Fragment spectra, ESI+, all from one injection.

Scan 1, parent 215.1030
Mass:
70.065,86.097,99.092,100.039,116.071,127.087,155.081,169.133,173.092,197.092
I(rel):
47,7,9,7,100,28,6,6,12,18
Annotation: Likely formula C9H14N2O4 ([M+H]+, ion C9H15N2O4+). Class: Carboxylic acids and derivatives. Eluted at 441 s.
Peak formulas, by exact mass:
197.092 C9H13N2O3+ loss of H2O
173.092 C7H13N2O3+ loss of C2H2O
155.081 C7H11N2O2+ loss of C2H4O2
127.087 C6H11N2O+ loss of C3H4O3
116.071 C5H10NO2+ loss of C4H5NO2
100.039 C4H6NO2+ loss of C5H9NO2
99.092 C5H11N2+ loss of C4H4O4
86.097 C5H12N+ loss of C4H3NO4
70.065 C4H8N+ loss of C5H7NO4
Candidates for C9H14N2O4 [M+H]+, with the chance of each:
1-(2-acetamidoacetyl)pyrrolidine-2-carboxylic acid, CC(=O)NCC(=O)N1CCCC1C(=O)O (11%)
something else (89%)

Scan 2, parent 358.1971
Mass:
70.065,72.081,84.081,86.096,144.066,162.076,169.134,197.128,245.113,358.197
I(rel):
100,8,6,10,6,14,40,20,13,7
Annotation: Likely formula C16H27N3O6 ([M+H]+, ion C16H28N3O6+). Eluted at 442 s.
Peak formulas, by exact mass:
358.197 precursor
245.113 C10H17N2O5+ loss of C6H11NO
197.128 C10H17N2O2+ loss of C6H11NO4
169.134 C9H17N2O+ loss of C7H11NO5
162.076 C6H12NO4+ loss of C10H16N2O2
144.066 C6H10NO3+
86.096 C5H12N+
84.081 C5H10N+
72.081 C4H10N+
70.065 C4H8N+
Candidates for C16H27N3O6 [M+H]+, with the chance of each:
COC(=O)C(CCC(=O)O)NC(=O)C(NC(=O)C1CCCN1)C(C)C (in silico) (6%)
CC(C)C(NC(=O)C1CCCN1)C(=O)NC(CCCC(=O)O)C(=O)O (in silico) (5%)
CC(C)C(NC(=O)C1CCCN1)C(=O)NC(C(=O)O)C(C)CC(=O)O (in silico) (3%)
something else (86%)

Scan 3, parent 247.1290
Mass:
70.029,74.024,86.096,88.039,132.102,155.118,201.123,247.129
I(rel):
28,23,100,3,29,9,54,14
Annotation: Likely formula C10H18N2O5 ([M+H]+, ion C10H19N2O5+). Eluted at 443 s.
Peak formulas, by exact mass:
247.129 precursor
201.123 C9H17N2O3+ loss of CH2O2
155.118 C8H15N2O+ loss of C2H4O4
132.102 C6H14NO2+ loss of C4H5NO3
86.096 C5H12N+ loss of C5H7NO5
74.024 C2H4NO2+ loss of C8H15NO3
70.029 C3H4NO+ loss of C7H15NO4
Candidates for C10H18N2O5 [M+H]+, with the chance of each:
beta-Aspartylleucine, CC(C)CC(NC(=O)CC(N)C(=O)O)C(=O)O (43%)
Asp-Ile, CCC(C)C(NC(=O)C(N)CC(=O)O)C(=O)O (3%)
something else (54%)

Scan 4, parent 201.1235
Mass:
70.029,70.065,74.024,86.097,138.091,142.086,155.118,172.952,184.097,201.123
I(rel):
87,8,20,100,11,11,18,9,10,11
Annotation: Ion formula C9H17N2O3+; adduct and structure open. May be an in-source fragment. Eluted at 445 s.
Peak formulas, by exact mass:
201.123 precursor
184.097 C9H14NO3+ loss of NH3
155.118 C8H15N2O+ loss of CH2O2
142.086 C7H12NO2+ loss of C2H5NO
138.091 C8H12NO+ loss of CH5NO2
86.097 C5H12N+ loss of C4H5NO3
74.024 C2H4NO2+ loss of C7H13NO
70.065 C4H8N+ loss of C5H9NO3
70.029 C3H4NO+ loss of C6H13NO2

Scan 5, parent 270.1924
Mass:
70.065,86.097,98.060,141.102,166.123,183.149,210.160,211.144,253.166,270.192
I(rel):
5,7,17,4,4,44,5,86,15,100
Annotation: Likely formula C12H23N5O2 ([M+H]+, ion C12H24N5O2+). Eluted at 446 s.
Peak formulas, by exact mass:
270.192 precursor
253.166 C12H21N4O2+ loss of NH3
211.144 C11H19N2O2+ loss of CH5N3
210.160 C11H20N3O+ loss of CH4N2O
183.149 C10H19N2O+ loss of C2H5N3O
166.123 C10H16NO+ loss of C2H8N4O
141.102 C7H13N2O+ loss of C5H11N3O
98.060 C5H8NO+ loss of C7H16N4O
86.097 C5H12N+ loss of C7H12N4O2
70.065 C4H8N+
Candidates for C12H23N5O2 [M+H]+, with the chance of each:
cyclo(L-Leu-Arg), CC(C)CC1NC(=O)C(CCCNC(=N)N)NC1=O (44%)
CCC(C)C1NC(=O)C(CCCNC(=N)N)NC1=O (in silico) (7%)
something else (49%)

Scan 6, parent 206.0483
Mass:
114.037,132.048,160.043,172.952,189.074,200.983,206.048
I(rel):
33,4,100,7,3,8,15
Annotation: Likely formula C7H11NO4S ([M+H]+, ion C7H12NO4S+). Class: Carboxylic acids and derivatives. Eluted at 446 s.
Peak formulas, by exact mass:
206.048 precursor
160.043 C6H10NO2S+ loss of CH2O2
114.037 C5H8NS+ loss of C2H4O4
Candidates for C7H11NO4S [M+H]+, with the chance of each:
1,4-thiazepane-3,5-dicarboxylic acid, O=C(O)C1CCSCC(C(=O)O)N1 (8%)
CC1(C(=O)O)NC(C(=O)O)CCS1 (in silico) (4%)
CC1SCC(C(=O)O)NC1C(=O)O (in silico) (3%)
something else (85%)

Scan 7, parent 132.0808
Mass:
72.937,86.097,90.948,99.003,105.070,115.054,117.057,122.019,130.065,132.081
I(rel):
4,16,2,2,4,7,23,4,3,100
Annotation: Ion formula C9H10N+; adduct and structure open. Class: Indoles and derivatives. Eluted at 450 s.
Peak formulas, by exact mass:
132.081 precursor
117.057 C8H7N+•
115.054 C9H7+ loss of NH3
105.070 C8H9+ loss of HCN

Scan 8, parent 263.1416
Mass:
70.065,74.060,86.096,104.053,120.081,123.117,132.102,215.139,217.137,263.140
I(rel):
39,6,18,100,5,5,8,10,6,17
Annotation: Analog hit: met-val | CSCCC(N)C(=O)NC(C(=O)O)C(C)C | [M+H]+ | delta +14.0157 | +CH2. Likely C11H22N2O3S, observed as [M+H]+. Reads as one more CH2 (methylated form or homolog). The scaffold is a hypothesis. Eluted at 455 s.
Peak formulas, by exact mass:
263.140 precursor
217.137 C10H21N2OS+ loss of CH2O2
215.139 C10H19N2O3+ loss of CH4S
132.102 C6H14NO2+ loss of C5H9NOS
120.081 C8H10N+ loss of C3H13NO3S
104.053 C4H10NS+ loss of C7H13NO3
86.096 C5H12N+ loss of C6H11NO3S
74.060 C3H8NO+ loss of C8H15NO2S
70.065 C4H8N+ loss of C7H15NO3S

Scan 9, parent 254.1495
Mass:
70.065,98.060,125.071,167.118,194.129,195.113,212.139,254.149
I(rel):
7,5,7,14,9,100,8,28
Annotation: Likely formula C12H19N3O3 ([M+H]+, ion C12H20N3O3+). Eluted at 455 s.
Peak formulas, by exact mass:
254.149 precursor
212.139 C10H18N3O2+ loss of C2H2O
195.113 C10H15N2O2+ loss of C2H5NO
194.129 C10H16N3O+ loss of C2H4O2
167.118 C9H15N2O+ loss of C3H5NO2
125.071 C6H9N2O+ loss of C6H11NO2
98.060 C5H8NO+ loss of C7H12N2O2
70.065 C4H8N+ loss of C8H12N2O3
Candidates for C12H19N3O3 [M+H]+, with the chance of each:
CC(=O)NCCCC1NC(=O)C2CCCN2C1=O (in silico) (22%)
something else (78%)

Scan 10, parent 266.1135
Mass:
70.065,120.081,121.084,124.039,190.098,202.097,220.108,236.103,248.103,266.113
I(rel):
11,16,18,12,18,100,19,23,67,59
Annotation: Likely formula C12H15N3O4 ([M+H]+, ion C12H16N3O4+). Eluted at 459 s.
Peak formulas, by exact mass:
266.113 precursor
248.103 C12H14N3O3+ loss of H2O
236.103 C11H14N3O3+ loss of CH2O
220.108 C11H14N3O2+ loss of CH2O2
202.097 C11H12N3O+ loss of CH2O2 + H2O
190.098 C10H12N3O+ loss of C2H4O3
124.039 C6H6NO2+ loss of C6H10N2O2
120.081 C8H10N+ loss of C4H6N2O4
70.065 C4H8N+ loss of C8H8N2O4

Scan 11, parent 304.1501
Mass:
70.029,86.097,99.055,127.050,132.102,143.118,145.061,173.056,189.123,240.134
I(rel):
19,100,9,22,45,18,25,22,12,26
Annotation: Likely formula C12H21N3O6 ([M+H]+, ion C12H22N3O6+). Class: Polypeptides. Eluted at 461 s.
Peak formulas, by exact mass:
240.134 C11H18N3O3+ loss of CH2O2 + H2O
189.123 C8H17N2O3+ loss of C4H5NO3
173.056 C6H9N2O4+ loss of C6H13NO2
145.061 C5H9N2O3+ loss of C7H13NO3
143.118 C7H15N2O+ loss of C5H7NO5
132.102 C6H14NO2+ loss of C6H8N2O4
127.050 C5H7N2O2+ loss of C7H15NO4
99.055 C4H7N2O+
86.097 C5H12N+
70.029 C3H4NO+
Candidates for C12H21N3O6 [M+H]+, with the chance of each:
Asp-Gly-Leu, CC(C)CC(NC(=O)CNC(=O)C(N)CC(=O)O)C(=O)O (16%)
Asp-Gly-Ile, CCC(C)C(NC(=O)CNC(=O)C(N)CC(=O)O)C(=O)O (9%)
something else (75%)

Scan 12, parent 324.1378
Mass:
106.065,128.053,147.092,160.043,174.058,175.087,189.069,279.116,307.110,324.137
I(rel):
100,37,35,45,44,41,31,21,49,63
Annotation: Ion formula C15H22N3O3S+; adduct and structure open. Eluted at 462 s.
Peak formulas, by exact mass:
324.137 precursor
307.110 C15H19N2O3S+ loss of NH3
279.116 C14H19N2O2S+ loss of CH3NO
189.069 C7H13N2O2S+ loss of C8H9NO
175.087 C10H11N2O+ loss of C5H11NO2S
174.058 C7H12NO2S+ loss of C8H10N2O
160.043 C6H10NO2S+ loss of C9H12N2O
147.092 C9H11N2+ loss of C6H11NO3S
128.053 C6H10NS+ loss of C9H12N2O3
106.065 C7H8N+

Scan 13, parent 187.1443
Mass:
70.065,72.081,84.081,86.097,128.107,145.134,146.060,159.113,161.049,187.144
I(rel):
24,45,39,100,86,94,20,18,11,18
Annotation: Ion formula C9H19N2O2+; adduct and structure open. Class: Carboxylic acids and derivatives. Eluted at 462 s.
Peak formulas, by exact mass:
187.144 precursor
159.113 C7H15N2O2+ loss of C2H4
145.134 C7H17N2O+ loss of C2H2O
128.107 C7H14NO+ loss of C2H5NO
86.097 C5H12N+ loss of C4H7NO2
84.081 C5H10N+ loss of C4H9NO2
72.081 C4H10N+ loss of C5H9NO2
70.065 C4H8N+ loss of C5H11NO2

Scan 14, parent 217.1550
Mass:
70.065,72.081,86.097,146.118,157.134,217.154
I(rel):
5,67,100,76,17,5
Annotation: Likely formula C10H20N2O3 ([M+H]+, ion C10H21N2O3+). Class: Carboxylic acids and derivatives. Eluted at 463 s.
Peak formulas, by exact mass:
217.154 precursor
157.134 C8H17N2O+ loss of C2H4O2
146.118 C7H16NO2+ loss of C3H5NO
86.097 C5H12N+ loss of C5H9NO3
72.081 C4H10N+ loss of C6H11NO3
70.065 C4H8N+ loss of C6H13NO3

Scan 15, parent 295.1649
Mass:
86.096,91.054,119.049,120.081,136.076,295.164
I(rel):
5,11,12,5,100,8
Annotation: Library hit: H-Tyr-Leu-OH; C15H22N2O4; [M+H]+; CC(C)CC(NC(=O)C(N)Cc1ccc(O)cc1)C(=O)O. The spectrum does not separate it from H-Tyr-Ile-OH (CCC(C)C(NC(=O)C(N)Cc1ccc(O)cc1)C(=O)O). Eluted at 463 s.
Peak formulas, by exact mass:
295.164 precursor
136.076 C8H10NO+ loss of C7H13NO3
120.081 C8H10N+ loss of C7H13NO4
119.049 C8H7O+ loss of C7H16N2O3
91.054 C7H7+
86.096 C5H12N+

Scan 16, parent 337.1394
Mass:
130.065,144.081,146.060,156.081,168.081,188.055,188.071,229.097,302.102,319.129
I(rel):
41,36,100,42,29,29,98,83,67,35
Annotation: Level 3: related to the [M+H]+ ion of 1-beta-D-Glucopyranosyl-L-tryptophan, NC(Cc1cn(C2OC(CO)C(O)C(O)C2O)c2ccccc12)C(=O)O, with -CH2O (-30.0106 Da). Likely C16H20N2O6, observed as [M+H]+. The link is tentative. Eluted at 464 s.
Peak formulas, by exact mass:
302.102 C16H16NO5+ loss of H2O + NH3
229.097 C13H13N2O2+ loss of C3H8O4
188.071 C11H10NO2+ loss of C5H11NO4
188.055 C7H10NO5+ loss of C9H11NO
168.081 C12H10N+ loss of C4H11NO6
156.081 C11H10N+ loss of C5H11NO6
146.060 C9H8NO+ loss of C7H13NO5
144.081 C10H10N+ loss of C6H11NO6
130.065 C9H8N+

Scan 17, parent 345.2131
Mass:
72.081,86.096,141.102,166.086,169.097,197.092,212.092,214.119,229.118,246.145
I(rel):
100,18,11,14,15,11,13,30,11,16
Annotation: Likely formula C15H28N4O5 ([M+H]+, ion C15H29N4O5+). Eluted at 464 s.
Peak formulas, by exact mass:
246.145 C10H20N3O4+ loss of C5H9NO
229.118 C10H17N2O4+ loss of C5H12N2O
214.119 C9H16N3O3+ loss of C6H13NO2
212.092 C10H14NO4+ loss of C5H15N3O
197.092 C9H13N2O3+ loss of C6H16N2O2
169.097 C8H13N2O2+ loss of C7H16N2O3
166.086 C9H12NO2+ loss of C6H17N3O3
141.102 C7H13N2O+
86.096 C5H12N+
72.081 C4H10N+
Candidates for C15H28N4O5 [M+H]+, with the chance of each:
Val-Asn-Ile, CCC(C)C(NC(=O)C(CC(N)=O)NC(=O)C(N)C(C)C)C(=O)O (17%)
Val-Asn-Leu, CC(C)CC(NC(=O)C(CC(N)=O)NC(=O)C(N)C(C)C)C(=O)O (14%)
something else (69%)

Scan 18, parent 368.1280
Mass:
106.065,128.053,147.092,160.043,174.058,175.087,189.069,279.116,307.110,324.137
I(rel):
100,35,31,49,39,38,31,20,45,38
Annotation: Likely formula C16H21N3O5S ([M+H]+, ion C16H22N3O5S+). Eluted at 464 s.
Peak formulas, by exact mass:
324.137 C15H22N3O3S+ loss of CO2
307.110 C15H19N2O3S+ loss of CH3NO2
279.116 C14H19N2O2S+ loss of C2H3NO3
175.087 C10H11N2O+ loss of C6H11NO4S
174.058 C7H12NO2S+ loss of C9H10N2O3
160.043 C6H10NO2S+
147.092 C9H11N2+
128.053 C6H10NS+
106.065 C7H8N+
Candidates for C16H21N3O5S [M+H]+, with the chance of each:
CC1(C)SC(C(NC(=O)C(N)c2ccccc2)C(=O)O)NC1C(=O)O (48%)
something else (52%)

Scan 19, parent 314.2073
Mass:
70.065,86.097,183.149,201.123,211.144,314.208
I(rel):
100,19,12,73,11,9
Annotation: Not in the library, but it fragments like diprotin A (CCC(C)C(N)C(=O)N1CCCC1C(=O)NC(C(=O)O)C(C)CC) offset by -28.0313 = -C2H4. Ion C15H28N3O4+, neutral C15H27N3O4. Eluted at 465 s.
Peak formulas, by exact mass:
314.208 precursor
211.144 C11H19N2O2+ loss of C4H9NO2
201.123 C9H17N2O3+ loss of C6H11NO
183.149 C10H19N2O+ loss of C5H9NO3
86.097 C5H12N+
70.065 C4H8N+

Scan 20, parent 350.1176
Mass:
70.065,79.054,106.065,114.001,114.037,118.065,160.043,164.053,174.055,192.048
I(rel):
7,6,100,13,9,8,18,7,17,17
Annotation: [M+H]+ of Ampicillin (C16H19N3O4S); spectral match. CC1(C)SC2C(NC(=O)C(N)c3ccccc3)C(=O)N2C1C(=O)O. Eluted at 469 s.
Peak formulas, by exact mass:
192.048 C10H10NOS+ loss of C6H10N2O3
174.055 C10H8NO2+ loss of C6H12N2O2S
164.053 C9H10NS+ loss of C7H10N2O4
160.043 C6H10NO2S+ loss of C10H10N2O2
118.065 C8H8N+
114.037 C5H8NS+
114.001 C4H4NOS+
106.065 C7H8N+ (*C(N)c1ccccc1)
79.054 C6H7+ (*c1ccccc1)
70.065 C4H8N+

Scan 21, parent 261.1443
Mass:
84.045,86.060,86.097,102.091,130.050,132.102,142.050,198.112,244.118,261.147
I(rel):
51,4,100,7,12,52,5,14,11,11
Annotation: Neutral formula C11H20N2O5 ([M+H]+); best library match gamma-Glutamylleucine, SMILES CC(C)CC(NC(=O)CCC(N)C(=O)O)C(=O)O. Isomers are not excluded. Eluted at 470 s.
Peak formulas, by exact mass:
261.147 precursor
244.118 C11H18NO5+ loss of NH3
198.112 C10H16NO3+ loss of CH5NO2
142.050 C6H8NO3+ loss of C5H13NO2
132.102 C6H14NO2+ loss of C5H7NO3
130.050 C5H8NO3+ loss of C6H13NO2
86.097 C5H12N+ loss of C6H9NO5
86.060 C4H8NO+ loss of C7H13NO4
84.045 C4H6NO+ loss of C7H15NO4

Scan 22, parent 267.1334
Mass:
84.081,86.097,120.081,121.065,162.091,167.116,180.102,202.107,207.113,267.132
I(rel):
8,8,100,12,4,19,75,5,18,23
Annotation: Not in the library, but it fragments like 3-hydroxypentanoyl phenylalanine (CCC(O)CC(=O)NC(Cc1ccccc1)C(=O)O) offset by +0.9952 = +N -CH. Likely C13H18N2O4, observed as [M+H]+. Treat the relationship as a lead only. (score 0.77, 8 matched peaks). Eluted at 470 s.
Peak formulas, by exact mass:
267.132 precursor
207.113 C11H15N2O2+ loss of C2H4O2
180.102 C10H14NO2+ loss of C3H5NO2
121.065 C8H9O+ loss of C5H10N2O3
120.081 C8H10N+ loss of C5H9NO4

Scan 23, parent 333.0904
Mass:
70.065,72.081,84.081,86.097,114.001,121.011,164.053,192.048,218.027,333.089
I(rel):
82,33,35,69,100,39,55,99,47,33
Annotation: Likely formula C16H16N2O4S ([M+H]+, ion C16H17N2O4S+). Eluted at 471 s.
Peak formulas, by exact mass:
333.089 precursor
218.027 C11H8NO2S+ loss of C5H9NO2
192.048 C10H10NOS+ loss of C6H7NO3
164.053 C9H10NS+ loss of C7H7NO4
121.011 C7H5S+
114.001 C4H4NOS+
84.081 C5H10N+
72.081 C4H10N+
70.065 C4H8N+
Candidates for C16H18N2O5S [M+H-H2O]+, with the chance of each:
CC1(C)SC2C(NC(=O)C(O)c3ccccc3)C(=O)N2C1C(=O)O (11%)
something else (89%)

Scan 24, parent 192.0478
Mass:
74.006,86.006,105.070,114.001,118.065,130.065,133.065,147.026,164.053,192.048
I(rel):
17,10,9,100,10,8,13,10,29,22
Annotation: Ion formula C10H10NOS+; adduct and structure open. Eluted at 472 s.
Peak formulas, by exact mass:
192.048 precursor
164.053 C9H10NS+ loss of CO
147.026 C9H7S+ loss of CH3NO
133.065 C9H9O+ loss of CHNS
130.065 C9H8N+ loss of CH2OS
118.065 C8H8N+ loss of C2H2OS
114.001 C4H4NOS+ loss of C6H6
105.070 C8H9+ loss of C2HNOS
86.006 C3H4NS+ loss of C7H6O
74.006 C2H4NS+ loss of C8H6O

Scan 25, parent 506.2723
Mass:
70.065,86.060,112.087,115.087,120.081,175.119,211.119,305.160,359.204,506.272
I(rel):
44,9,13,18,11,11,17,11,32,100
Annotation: Likely formula C23H35N7O6 ([M+H]+, ion C23H36N7O6+). Class: Polypeptides. Eluted at 474 s.
Peak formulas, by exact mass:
506.272 precursor
359.204 C14H27N6O5+ loss of C9H9NO
305.160 C15H21N4O3+
211.119 C9H15N4O2+
175.119 C6H15N4O2+
120.081 C8H10N+
115.087 C5H11N2O+
112.087 C5H10N3+
86.060 C4H8NO+
70.065 C4H8N+
Candidates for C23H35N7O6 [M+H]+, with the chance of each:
CC(=O)NC(C)C(=O)NC(C)C(=O)NC(CCCNC(=N)N)C(=O)NC(Cc1ccccc1)C(=O)O (in silico) (22%)
something else (78%)

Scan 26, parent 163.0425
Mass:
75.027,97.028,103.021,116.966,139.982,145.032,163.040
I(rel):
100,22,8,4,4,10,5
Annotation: Ion formula C6H11O3S+; adduct and structure open. Eluted at 474 s.
Peak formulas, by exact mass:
145.032 C6H9O2S+ loss of H2O
103.021 C4H7OS+ loss of C2H4O2
97.028 C5H5O2+ loss of CH6OS
75.027 C3H7S+ loss of C3H4O3
Candidates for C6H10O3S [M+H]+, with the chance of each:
5-methylsulfanyl-3-oxopentanoic acid, CSCCC(=O)CC(=O)O (43%)
1,2-dihydroxy-5-(methylthio)pent-1-en-3-one, CSCCC(=O)C(O)=CO (21%)
something else (36%)

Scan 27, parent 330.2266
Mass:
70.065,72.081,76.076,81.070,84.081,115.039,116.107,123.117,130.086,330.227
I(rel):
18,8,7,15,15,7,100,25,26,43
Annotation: Likely formula C17H31NO5 ([M+H]+, ion C17H32NO5+). Eluted at 478 s.
Peak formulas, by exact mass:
330.227 precursor
130.086 C6H12NO2+
123.117 C9H15+
116.107 C6H14NO+
115.039 C5H7O3+
84.081 C5H10N+
81.070 C6H9+
76.076 C3H10NO+
72.081 C4H10N+
70.065 C4H8N+
Candidates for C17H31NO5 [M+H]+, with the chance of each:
COCCN1C(C)(C)CC(OC(=O)CCCC(=O)O)CC1(C)C (in silico) (9%)
COCCN1C(C)(C)CC(OC(=O)CCC(=O)OC)CC1(C)C (in silico) (6%)
something else (85%)

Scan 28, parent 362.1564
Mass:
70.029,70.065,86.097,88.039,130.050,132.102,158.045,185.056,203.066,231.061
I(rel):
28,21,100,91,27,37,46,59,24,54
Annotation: Likely formula C14H23N3O8 ([M+H]+, ion C14H24N3O8+). Eluted at 478 s.
Peak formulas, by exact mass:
231.061 C8H11N2O6+ loss of C6H13NO2
203.066 C7H11N2O5+ loss of C7H13NO3
185.056 C7H9N2O4+ loss of C7H15NO4
158.045 C6H8NO4+
132.102 C6H14NO2+
130.050 C5H8NO3+
88.039 C3H6NO2+
86.097 C5H12N+
70.065 C4H8N+
70.029 C3H4NO+
Candidates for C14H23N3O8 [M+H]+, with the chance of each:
Asp-Asp-Ile, CCC(C)C(NC(=O)C(CC(=O)O)NC(=O)C(N)CC(=O)O)C(=O)O (12%)
Asp-Asp-Leu, CC(C)CC(NC(=O)C(CC(=O)O)NC(=O)C(N)CC(=O)O)C(=O)O (11%)
something else (77%)

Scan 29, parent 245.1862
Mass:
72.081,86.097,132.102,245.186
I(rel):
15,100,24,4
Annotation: Likely formula C12H24N2O3 ([M+H]+, ion C12H25N2O3+). Class: Carboxylic acids and derivatives. Eluted at 479 s.
Peak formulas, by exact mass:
245.186 precursor
132.102 C6H14NO2+ loss of C6H11NO
86.097 C5H12N+ loss of C7H13NO3
72.081 C4H10N+ loss of C8H15NO3
Candidates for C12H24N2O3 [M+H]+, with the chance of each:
Leucylleucine, CC(C)CC(N)C(=O)NC(CC(C)C)C(=O)O (14%)
H-Leu-Ile-OH, CCC(C)C(NC(=O)C(N)CC(C)C)C(=O)O (3%)
something else (83%)

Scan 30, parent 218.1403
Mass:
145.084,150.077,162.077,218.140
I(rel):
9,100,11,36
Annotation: Likely formula C11H15N5 ([M+H]+, ion C11H16N5+). Eluted at 481 s.
Peak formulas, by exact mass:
218.140 precursor
162.077 C7H8N5+ loss of C4H8
150.077 C6H8N5+ loss of C5H8
Candidates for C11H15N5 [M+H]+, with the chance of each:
9-methyl-N-(3-methylbut-2-enyl)purin-6-amine, CC(C)=CCNc1ncnc2c1ncn2C (50%)
CC(C)=CCNc1ncnc2c1cnn2C (7%)
7-methyl-N-(3-methylbut-2-enyl)purin-6-amine, CC(C)=CCNc1ncnc2ncn(C)c12 (7%)
something else (36%)

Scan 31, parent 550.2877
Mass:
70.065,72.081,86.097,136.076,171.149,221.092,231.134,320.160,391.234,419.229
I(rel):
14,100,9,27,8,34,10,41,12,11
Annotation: Likely formula C26H39N5O8 ([M+H]+, ion C26H40N5O8+). Eluted at 482 s.
Peak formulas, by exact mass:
419.229 C21H31N4O5+ loss of C5H9NO3
320.160 C16H22N3O4+
231.134 C10H19N2O4+
221.092 C11H13N2O3+
171.149 C9H19N2O+
136.076 C8H10NO+
86.097 C5H12N+
72.081 C4H10N+
70.065 C4H8N+

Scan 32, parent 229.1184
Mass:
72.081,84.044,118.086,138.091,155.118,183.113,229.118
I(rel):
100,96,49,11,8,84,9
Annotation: Ion formula C10H17N2O4+; adduct and structure open. Class: Carboxylic acids and derivatives. Eluted at 483 s.
Peak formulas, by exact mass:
229.118 precursor
183.113 C9H15N2O2+ loss of CH2O2
155.118 C8H15N2O+ loss of C2H2O3
138.091 C8H12NO+ loss of C2H5NO3
118.086 C5H12NO2+ loss of C5H5NO2
84.044 C4H6NO+ loss of C6H11NO3
72.081 C4H10N+ loss of C6H7NO4
Candidates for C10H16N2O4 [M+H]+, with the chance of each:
Pyroglutamylvaline, CC(C)C(NC(=O)C1CCC(=O)N1)C(=O)O (29%)
3-(3,6-dioxo-5-propan-2-ylpiperazin-2-yl)propanoic acid, CC(C)C1NC(=O)C(CCC(=O)O)NC1=O (7%)
something else (64%)

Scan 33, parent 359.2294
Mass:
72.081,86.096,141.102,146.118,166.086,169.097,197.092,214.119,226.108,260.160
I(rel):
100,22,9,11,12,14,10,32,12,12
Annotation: Likely formula C16H30N4O5 ([M+H]+, ion C16H31N4O5+). Eluted at 483 s.
Peak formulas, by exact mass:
260.160 C11H22N3O4+ loss of C5H9NO
226.108 C11H16NO4+ loss of C5H15N3O
214.119 C9H16N3O3+ loss of C7H15NO2
197.092 C9H13N2O3+ loss of C7H18N2O2
169.097 C8H13N2O2+ loss of C8H18N2O3
166.086 C9H12NO2+ loss of C7H19N3O3
146.118 C7H16NO2+
141.102 C7H13N2O+
86.096 C5H12N+
72.081 C4H10N+
Candidates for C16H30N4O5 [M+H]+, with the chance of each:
COC(=O)C(CC(C)C)NC(=O)C(CC(N)=O)NC(=O)C(N)C(C)C (in silico) (6%)
CCC(C)C(NC(=O)C(CC(N)=O)NC(=O)C(N)C(C)C)C(=O)OC (in silico) (5%)
something else (89%)

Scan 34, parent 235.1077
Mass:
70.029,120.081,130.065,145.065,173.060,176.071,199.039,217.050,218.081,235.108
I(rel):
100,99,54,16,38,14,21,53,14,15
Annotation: Ion formula C12H15N2O3+; adduct and structure open. Class: Carboxylic acids and derivatives. Eluted at 484 s.
Peak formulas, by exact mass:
235.108 precursor
218.081 C12H12NO3+ loss of NH3
176.071 C10H10NO2+ loss of C2H5NO
173.060 C11H9O2+ loss of CH6N2O
145.065 C10H9O+ loss of C2H6N2O2
130.065 C9H8N+ loss of C3H7NO3
120.081 C8H10N+ loss of C4H5NO3
70.029 C3H4NO+ loss of C9H11NO2

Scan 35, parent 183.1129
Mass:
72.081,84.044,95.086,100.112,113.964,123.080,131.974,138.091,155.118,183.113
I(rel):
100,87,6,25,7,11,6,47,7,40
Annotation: Ion formula C9H15N2O2+; adduct and structure open. Class: Carboxylic acids and derivatives. May be an in-source fragment. Eluted at 485 s.
Peak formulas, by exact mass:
183.113 precursor
155.118 C8H15N2O+ loss of CO
138.091 C8H12NO+ loss of CH3NO
123.080 C8H11O+ loss of CH4N2O
100.112 C6H14N+ loss of C3HNO2
95.086 C7H11+ loss of C2H4N2O2
84.044 C4H6NO+ loss of C5H9NO
72.081 C4H10N+ loss of C5H5NO2

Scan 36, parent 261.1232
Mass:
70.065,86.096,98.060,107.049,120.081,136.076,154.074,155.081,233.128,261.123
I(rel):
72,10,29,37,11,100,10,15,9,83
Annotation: [M+H]+ of cyclo(tyrosyl-prolyl) (C14H16N2O3); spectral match. O=C1C(Cc2ccc(O)cc2)N=C(O)C2CCCN12 No standard was run, so an isomer is possible. Eluted at 486 s.
Peak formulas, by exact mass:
261.123 precursor
233.128 C13H17N2O2+ loss of CO
155.081 C7H11N2O2+ (*C1N=C(O)C2CCCN2C1=O)
154.074 C7H10N2O2+•
136.076 C8H10NO+ tyrosine immonium
107.049 C7H7O+ hydroxybenzyl
98.060 C5H8NO+ loss of C9H9NO2
70.065 C4H8N+ pyrrolinium (proline/pyrrolidine immonium)

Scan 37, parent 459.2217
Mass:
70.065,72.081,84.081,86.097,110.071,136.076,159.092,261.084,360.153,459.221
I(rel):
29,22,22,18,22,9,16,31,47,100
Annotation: Likely formula C21H32N4O6 ([M+Na]+, ion C21H32N4NaO6+). Class: Polypeptides. This ion alone may not settle the call. Eluted at 486 s.
Peak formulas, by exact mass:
459.221 precursor
360.153 C16H23N3NaO5+ loss of C5H9NO
261.084 C11H14N2NaO4+ loss of C10H18N2O2
159.092 C10H11N2+
136.076 C8H10NO+
110.071 C5H8N3+
86.097 C5H12N+
84.081 C5H10N+
72.081 C4H10N+
70.065 C4H8N+

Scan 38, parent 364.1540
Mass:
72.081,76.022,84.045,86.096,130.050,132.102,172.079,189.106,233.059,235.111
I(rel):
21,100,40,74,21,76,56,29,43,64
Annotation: Likely formula C14H25N3O6S ([M+H]+, ion C14H26N3O6S+). Eluted at 487 s.
Peak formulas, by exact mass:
235.111 C9H19N2O3S+ loss of C5H7NO3
233.059 C8H13N2O4S+ loss of C6H13NO2
189.106 C8H17N2OS+ loss of C6H9NO5
172.079 C8H14NOS+ loss of C6H12N2O5
132.102 C6H14NO2+
130.050 C5H8NO3+
86.096 C5H12N+
84.045 C4H6NO+
76.022 C2H6NS+
72.081 C4H10N+
Candidates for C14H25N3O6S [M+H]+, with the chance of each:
CC(C)CC(NC(=O)C(CS)NC(=O)CCC(N)C(=O)O)C(=O)O (in silico) (20%)
CCC(C)C(NC(=O)C(CS)NC(=O)CCC(N)C(=O)O)C(=O)O (in silico) (3%)
something else (77%)

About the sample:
Organism: Ampelomyces
MS platform: Q Exactive
Study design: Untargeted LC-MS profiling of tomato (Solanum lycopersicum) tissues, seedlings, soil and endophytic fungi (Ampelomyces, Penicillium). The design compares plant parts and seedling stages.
Time: 1 month
Method: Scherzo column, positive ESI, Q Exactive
Material: fungal Mycelia
Extract: methanol-water (1:1)
Study: Tomato Endophyte Positive Mode
MassIVE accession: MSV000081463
